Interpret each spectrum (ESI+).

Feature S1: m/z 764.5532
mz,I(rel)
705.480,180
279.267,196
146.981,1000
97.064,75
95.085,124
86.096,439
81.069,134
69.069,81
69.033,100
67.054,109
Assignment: Likely formula C42H80NO7P ([M+Na]+, ion C42H80NNaO7P+). Class: Glycerophospholipids. Retention 839 s.
Fragment ions: 67.054 C5H7+; 69.033 C4H5O+; 69.069 C5H9+; 81.069 C6H9+; 86.096 C5H12N+; 95.085 C7H11+; 97.064 C6H9O+; 146.981 C2H5NaO4P+; 279.267 C19H35O+; 705.480 C39H71NaO7P+ (C3H9N lost)

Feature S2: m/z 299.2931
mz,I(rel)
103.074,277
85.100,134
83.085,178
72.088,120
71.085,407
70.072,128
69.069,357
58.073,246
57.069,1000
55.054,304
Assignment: Likely formula C19H38O2 ([M+H]+, ion C19H39O2+). Class: Fatty Acyls. Retention 850 s.
Fragment ions: 55.054 C4H7+; 57.069 C4H9+; 69.069 C5H9+; 71.085 C5H11+; 83.085 C6H11+; 85.100 C6H13+; 103.074 C5H11O2+

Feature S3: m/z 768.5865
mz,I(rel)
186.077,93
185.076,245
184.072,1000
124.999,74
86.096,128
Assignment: [M+H]+ of PC O-36:4, C44H82NO7P (rule-based lipid annotation). Retention 851 s.
Fragment ions: 86.096 C5H12N+; 124.999 C2H6O4P+; 184.072 C5H15NO4P+

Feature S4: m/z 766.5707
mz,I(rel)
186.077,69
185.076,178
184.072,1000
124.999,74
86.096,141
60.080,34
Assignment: ether phosphatidylcholine; PC O-36:5; C44H80NO7P; [M+H]+. Retention 833 s.
Fragment ions: 86.096 C5H12N+; 124.999 C2H6O4P+; 184.072 C5H15NO4P+

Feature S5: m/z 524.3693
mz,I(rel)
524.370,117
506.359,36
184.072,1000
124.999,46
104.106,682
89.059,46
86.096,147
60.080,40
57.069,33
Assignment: Fragments are those of a lysophosphatidylcholine. Mass fits LPC 18:0, C26H54NO7P, as [M+H]+. Retention 846 s.
Fragment ions: 60.080 C3H10N+; 86.096 C5H12N+; 104.106 C5H14NO+; 124.999 C2H6O4P+; 184.072 C5H15NO4P+; 524.370 C26H55NO7P+ precursor

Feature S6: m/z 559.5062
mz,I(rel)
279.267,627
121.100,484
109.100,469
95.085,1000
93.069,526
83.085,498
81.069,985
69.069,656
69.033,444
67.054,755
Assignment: Tentative composition C37H67O3+. Retention 852 s.
Fragment ions: 67.054 C5H7+; 69.033 C4H5O+; 69.069 C5H9+; 81.069 C6H9+; 83.085 C6H11+; 93.069 C7H9+; 95.085 C7H11+; 109.100 C8H13+; 121.100 C9H13+; 279.267 C19H35O+

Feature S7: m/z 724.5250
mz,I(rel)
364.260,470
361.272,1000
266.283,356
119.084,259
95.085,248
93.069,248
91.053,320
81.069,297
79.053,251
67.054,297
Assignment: Composition C41H75NO7P+; not identified further. Class: Glycerophospholipids. Retention 829 s.
Fragment ions: 67.054 C5H7+; 79.053 C6H7+; 81.069 C6H9+; 91.053 C7H7+; 93.069 C7H9+; 95.085 C7H11+; 119.084 C9H11+; 266.283 C18H36N+; 361.272 C23H37O3+

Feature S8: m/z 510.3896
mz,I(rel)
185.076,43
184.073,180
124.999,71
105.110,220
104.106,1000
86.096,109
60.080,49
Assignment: [M+H]+ of LPC O-18:0, C26H56NO6P; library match, given at the level the spectrum supports. Belongs to ether lysophosphatidylcholine. Retention 840 s.
Fragment ions: 60.080 C3H10N+; 86.096 C5H12N+; 104.106 C5H14NO+; 124.999 C2H6O4P+; 184.073 C5H15NO4P+

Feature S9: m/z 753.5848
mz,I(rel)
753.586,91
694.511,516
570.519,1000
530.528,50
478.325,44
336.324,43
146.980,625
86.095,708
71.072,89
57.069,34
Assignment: [M+Na]+ of SM 36:1;O2, C41H83N2O6P. Retention 840 s.
Fragment ions: 86.095 C5H12N+; 336.324 C22H42NO+; 478.325 C24H49NO6P+; 694.511 C38H74NNaO6P+ (C3H9N lost); 753.586 C41H83N2NaO6P+ precursor

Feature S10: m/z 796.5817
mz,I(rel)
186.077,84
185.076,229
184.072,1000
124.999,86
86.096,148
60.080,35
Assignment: Composition C45H83NO8P+; not identified further. Class: Glycerophospholipids. Retention 831 s.
Fragment ions: 86.096 C5H12N+; 124.999 C2H6O4P+; 184.072 C5H15NO4P+

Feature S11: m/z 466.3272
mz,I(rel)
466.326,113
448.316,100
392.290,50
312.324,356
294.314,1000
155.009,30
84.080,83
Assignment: Likely formula C23H48NO6P ([M+H]+, ion C23H49NO6P+). Class: Glycerophospholipids. Retention 832 s.
Fragment ions: 84.080 C5H10N+; 294.314 C20H40N+; 312.324 C20H42NO+; 392.290 C20H43NO4P+ (C3H6O2 lost); 448.316 C23H47NO5P+ (H2O lost); 466.326 C23H49NO6P+ precursor

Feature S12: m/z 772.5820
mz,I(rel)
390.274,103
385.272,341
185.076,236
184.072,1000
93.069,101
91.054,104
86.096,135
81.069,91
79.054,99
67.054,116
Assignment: Composition C43H83NO8P+; not identified further. Class: Glycerophospholipids. Retention 842 s.
Fragment ions: 67.054 C5H7+; 79.054 C6H7+; 81.069 C6H9+; 86.096 C5H12N+; 91.054 C7H7+; 93.069 C7H9+; 184.072 C5H15NO4P+; 385.272 C25H37O3+; 390.274 C20H41NO4P+

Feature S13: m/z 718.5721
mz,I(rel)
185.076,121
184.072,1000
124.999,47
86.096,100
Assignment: Lipid: PC O-32:1 (C40H80NO7P, [M+H]+). Retention 826 s.
Fragment ions: 86.096 C5H12N+; 124.999 C2H6O4P+; 184.072 C5H15NO4P+

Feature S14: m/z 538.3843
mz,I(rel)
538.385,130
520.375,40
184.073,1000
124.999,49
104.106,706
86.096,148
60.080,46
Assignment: [M+H]+ of LPC 19:0, C27H56NO7P (rule-based lipid annotation). Retention 828 s.
Fragment ions: 60.080 C3H10N+; 86.096 C5H12N+; 104.106 C5H14NO+; 124.999 C2H6O4P+; 184.073 C5H15NO4P+; 538.385 C27H57NO7P+ precursor

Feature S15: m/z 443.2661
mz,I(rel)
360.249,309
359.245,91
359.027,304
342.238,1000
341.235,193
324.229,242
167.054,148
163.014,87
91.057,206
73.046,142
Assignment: No confident match or formula. Retention 842 s.

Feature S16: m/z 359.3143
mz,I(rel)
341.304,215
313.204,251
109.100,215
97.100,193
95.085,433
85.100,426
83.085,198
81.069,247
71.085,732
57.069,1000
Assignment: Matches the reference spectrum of MG 18:0: C21H42O4, ion [M+H]+. Belongs to monoacylglycerol. Retention 842 s.
Fragment ions: 57.069 C4H9+; 71.085 C5H11+; 81.069 C6H9+; 83.085 C6H11+; 85.100 C6H13+; 95.085 C7H11+; 97.100 C7H13+; 109.100 C8H13+

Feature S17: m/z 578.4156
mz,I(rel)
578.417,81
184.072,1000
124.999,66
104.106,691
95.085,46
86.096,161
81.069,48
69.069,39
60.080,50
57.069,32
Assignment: Fragments are those of a lysophosphatidylcholine. Mass fits LPC 22:1, C30H60NO7P, as [M+H]+. Retention 856 s.
Fragment ions: 60.080 C3H10N+; 81.069 C6H9+; 86.096 C5H12N+; 95.085 C7H11+; 104.106 C5H14NO+; 124.999 C2H6O4P+; 184.072 C5H15NO4P+; 578.417 C30H61NO7P+ precursor

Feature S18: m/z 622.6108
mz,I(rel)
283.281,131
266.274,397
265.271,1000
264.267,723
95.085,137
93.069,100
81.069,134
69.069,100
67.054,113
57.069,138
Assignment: ceramide; Cer 18:1;O2/22:0; C40H79NO3; [M+H]+. Double-bond positions are not determined. Retention 845 s.
Fragment ions: 57.069 C4H9+; 67.054 C5H7+; 69.069 C5H9+; 81.069 C6H9+; 93.069 C7H9+; 95.085 C7H11+; 264.267 C18H34N+

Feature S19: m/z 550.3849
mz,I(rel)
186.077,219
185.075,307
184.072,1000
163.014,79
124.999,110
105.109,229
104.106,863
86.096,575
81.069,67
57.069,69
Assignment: LPC 20:1, C28H56NO7P, [M+H]+; lysophosphatidylcholine by its class-specific fragments. Retention 825 s.
Fragment ions: 57.069 C4H9+; 81.069 C6H9+; 86.096 C5H12N+; 104.106 C5H14NO+; 124.999 C2H6O4P+; 163.014 C5H8O4P+; 184.072 C5H15NO4P+

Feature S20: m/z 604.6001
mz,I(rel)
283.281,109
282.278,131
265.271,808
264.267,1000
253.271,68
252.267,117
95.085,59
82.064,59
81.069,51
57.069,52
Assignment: [M+H-H2O]+ of Cer 18:1;O2/22:0, C40H79NO3 (rule-based lipid annotation). Retention 836 s.
Fragment ions: 57.069 C4H9+; 81.069 C6H9+; 82.064 C5H8N+; 95.085 C7H11+; 252.267 C17H34N+; 264.267 C18H34N+

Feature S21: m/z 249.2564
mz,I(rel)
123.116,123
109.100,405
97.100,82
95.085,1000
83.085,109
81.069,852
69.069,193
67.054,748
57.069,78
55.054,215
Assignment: Composition C18H33+; not identified further. Retention 851 s.
Fragment ions: 55.054 C4H7+; 57.069 C4H9+; 67.054 C5H7+; 69.069 C5H9+; 81.069 C6H9+; 83.085 C6H11+; 95.085 C7H11+; 97.100 C7H13+; 109.100 C8H13+; 123.116 C9H15+

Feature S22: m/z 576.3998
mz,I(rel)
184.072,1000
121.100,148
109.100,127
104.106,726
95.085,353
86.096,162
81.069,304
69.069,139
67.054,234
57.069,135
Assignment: [M+H]+ of LPC 22:2, C30H58NO7P (rule-based lipid annotation). The chain is known only by its carbons and double bonds. Retention 835 s.
Fragment ions: 57.069 C4H9+; 67.054 C5H7+; 69.069 C5H9+; 81.069 C6H9+; 86.096 C5H12N+; 95.085 C7H11+; 104.106 C5H14NO+; 109.100 C8H13+; 121.100 C9H13+; 184.072 C5H15NO4P+

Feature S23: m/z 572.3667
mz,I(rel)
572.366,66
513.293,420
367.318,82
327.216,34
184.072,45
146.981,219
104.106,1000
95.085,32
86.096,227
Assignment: Likely formula C28H56NO7P ([M+Na]+, ion C28H56NNaO7P+). Class: Glycerophospholipids. Retention 825 s.
Fragment ions: 86.096 C5H12N+; 104.106 C5H14NO+; 146.981 C2H5NaO4P+; 367.318 C23H43O3+; 572.366 C28H56NNaO7P+ precursor

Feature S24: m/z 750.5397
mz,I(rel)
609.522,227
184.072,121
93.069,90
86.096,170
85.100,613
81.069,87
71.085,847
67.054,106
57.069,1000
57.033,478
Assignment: Composition C43H77NO7P+; not identified further. Class: Glycerophospholipids. Retention 840 s.
Fragment ions: 57.033 C3H5O+; 57.069 C4H9+; 67.054 C5H7+; 71.085 C5H11+; 81.069 C6H9+; 85.100 C6H13+; 86.096 C5H12N+; 93.069 C7H9+; 184.072 C5H15NO4P+

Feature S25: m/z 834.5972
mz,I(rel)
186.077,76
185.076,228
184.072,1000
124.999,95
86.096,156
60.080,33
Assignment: phosphatidylcholine; PC 40:6; C48H84NO8P; [M+H]+. Retention 839 s.
Fragment ions: 86.096 C5H12N+; 124.999 C2H6O4P+; 184.072 C5H15NO4P+

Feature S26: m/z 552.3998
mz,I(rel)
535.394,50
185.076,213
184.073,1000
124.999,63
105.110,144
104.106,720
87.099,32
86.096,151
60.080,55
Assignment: Fragments are those of a lysophosphatidylcholine. Mass fits LPC 20:0, C28H58NO7P, as [M+H]+. Retention 851 s.
Fragment ions: 60.080 C3H10N+; 86.096 C5H12N+; 104.106 C5H14NO+; 124.999 C2H6O4P+; 184.073 C5H15NO4P+

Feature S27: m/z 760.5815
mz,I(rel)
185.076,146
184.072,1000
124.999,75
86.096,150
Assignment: Fragments are those of a phosphatidylcholine. Mass fits PC 34:1, C42H82NO8P, as [M+H]+. Retention 845 s.
Fragment ions: 86.096 C5H12N+; 124.999 C2H6O4P+; 184.072 C5H15NO4P+

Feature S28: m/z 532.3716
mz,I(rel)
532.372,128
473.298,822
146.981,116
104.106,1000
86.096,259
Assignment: LPC O-18:0, C26H56NO6P, [M+Na]+ (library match). Belongs to ether lysophosphatidylcholine. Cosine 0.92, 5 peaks. Retention 840 s.
Fragment ions: 86.096 C5H12N+; 104.106 C5H14NO+; 146.981 C2H5NaO4P+; 473.298 C23H47NaO6P+ (C3H9N lost); 532.372 C26H56NNaO6P+ precursor

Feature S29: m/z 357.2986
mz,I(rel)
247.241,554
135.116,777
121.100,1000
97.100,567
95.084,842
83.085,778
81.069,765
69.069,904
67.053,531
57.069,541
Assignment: [M+H]+ of MG 18:1, C21H40O4. Retention 823 s.
Fragment ions: 57.069 C4H9+; 67.053 C5H7+; 69.069 C5H9+; 81.069 C6H9+; 83.085 C6H11+; 95.084 C7H11+; 97.100 C7H13+; 121.100 C9H13+; 135.116 C10H15+; 247.241 C18H31+

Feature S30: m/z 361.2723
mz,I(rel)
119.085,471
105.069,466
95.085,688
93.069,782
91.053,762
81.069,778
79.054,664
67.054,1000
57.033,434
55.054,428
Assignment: Composition C23H37O3+; not identified further. Retention 836 s.
Fragment ions: 55.054 C4H7+; 57.033 C3H5O+; 67.054 C5H7+; 79.054 C6H7+; 81.069 C6H9+; 91.053 C7H7+; 93.069 C7H9+; 95.085 C7H11+; 105.069 C8H9+; 119.085 C9H11+

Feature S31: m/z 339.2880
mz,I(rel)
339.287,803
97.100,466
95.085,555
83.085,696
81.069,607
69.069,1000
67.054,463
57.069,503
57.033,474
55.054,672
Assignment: Likely formula C21H40O4 ([M+H-H2O]+, ion C21H39O3+). Class: Glycerolipids. Retention 846 s.
Fragment ions: 55.054 C4H7+; 57.033 C3H5O+; 57.069 C4H9+; 67.054 C5H7+; 69.069 C5H9+; 81.069 C6H9+; 83.085 C6H11+; 95.085 C7H11+; 97.100 C7H13+; 339.287 C21H39O3+ precursor

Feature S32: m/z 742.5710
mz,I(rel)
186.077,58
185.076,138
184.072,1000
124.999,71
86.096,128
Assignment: Level 3: PC O-34:3 | C42H80NO7P | [M+H]+. Retention 850 s.
Fragment ions: 86.096 C5H12N+; 124.999 C2H6O4P+; 184.072 C5H15NO4P+

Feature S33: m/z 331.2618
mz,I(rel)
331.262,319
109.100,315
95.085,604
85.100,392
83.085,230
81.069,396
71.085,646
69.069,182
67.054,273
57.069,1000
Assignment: Composition C22H35O2+; not identified further. Retention 832 s.
Fragment ions: 57.069 C4H9+; 67.054 C5H7+; 69.069 C5H9+; 71.085 C5H11+; 81.069 C6H9+; 83.085 C6H11+; 85.100 C6H13+; 95.085 C7H11+; 109.100 C8H13+; 331.262 C22H35O2+ precursor

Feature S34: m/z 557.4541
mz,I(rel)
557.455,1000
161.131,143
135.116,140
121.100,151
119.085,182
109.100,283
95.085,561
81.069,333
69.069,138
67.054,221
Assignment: Composition C36H61O4+; not identified further. Class: Fatty Acyls. Retention 836 s.
Fragment ions: 67.054 C5H7+; 69.069 C5H9+; 81.069 C6H9+; 95.085 C7H11+; 109.100 C8H13+; 119.085 C9H11+; 121.100 C9H13+; 135.116 C10H15+; 161.131 C12H17+; 557.455 C36H61O4+ precursor

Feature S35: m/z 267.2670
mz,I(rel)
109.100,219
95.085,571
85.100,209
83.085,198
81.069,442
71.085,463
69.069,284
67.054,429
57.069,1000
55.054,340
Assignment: Composition C18H35O+; not identified further. Class: Fatty Acyls. Retention 855 s.
Fragment ions: 55.054 C4H7+; 57.069 C4H9+; 67.054 C5H7+; 69.069 C5H9+; 71.085 C5H11+; 81.069 C6H9+; 83.085 C6H11+; 85.100 C6H13+; 95.085 C7H11+; 109.100 C8H13+

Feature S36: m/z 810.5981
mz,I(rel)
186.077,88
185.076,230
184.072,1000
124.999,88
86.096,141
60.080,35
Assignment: [M+H]+ of PC 38:4, C46H84NO8P (rule-based lipid annotation). Retention 854 s.
Fragment ions: 86.096 C5H12N+; 124.999 C2H6O4P+; 184.072 C5H15NO4P+

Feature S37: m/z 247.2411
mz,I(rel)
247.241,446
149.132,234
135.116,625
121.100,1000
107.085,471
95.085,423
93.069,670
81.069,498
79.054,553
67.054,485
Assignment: Composition C18H31+; not identified further. Retention 824 s.
Fragment ions: 67.054 C5H7+; 79.054 C6H7+; 81.069 C6H9+; 93.069 C7H9+; 95.085 C7H11+; 107.085 C8H11+; 121.100 C9H13+; 135.116 C10H15+; 149.132 C11H17+ (C7H14 lost); 247.241 C18H31+ precursor

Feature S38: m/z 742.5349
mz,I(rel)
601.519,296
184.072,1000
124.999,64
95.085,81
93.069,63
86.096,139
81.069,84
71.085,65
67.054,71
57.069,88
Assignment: Composition C41H77NO8P+; not identified further. Class: Glycerophospholipids. Retention 826 s.
Fragment ions: 57.069 C4H9+; 67.054 C5H7+; 71.085 C5H11+; 81.069 C6H9+; 86.096 C5H12N+; 93.069 C7H9+; 95.085 C7H11+; 124.999 C2H6O4P+; 184.072 C5H15NO4P+

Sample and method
Organism: Homo sapiens
Mass spectrometer: Orbitrap Fusion Lumos
Study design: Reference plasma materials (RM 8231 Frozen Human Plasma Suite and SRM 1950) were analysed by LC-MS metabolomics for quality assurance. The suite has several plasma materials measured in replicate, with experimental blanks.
Method: C18 HSS T3, positive mode
Extract: cold ethanol protein precipitation
Material: plasma (NIST RM 8231 suite)
Group: suite 2 material A
Project: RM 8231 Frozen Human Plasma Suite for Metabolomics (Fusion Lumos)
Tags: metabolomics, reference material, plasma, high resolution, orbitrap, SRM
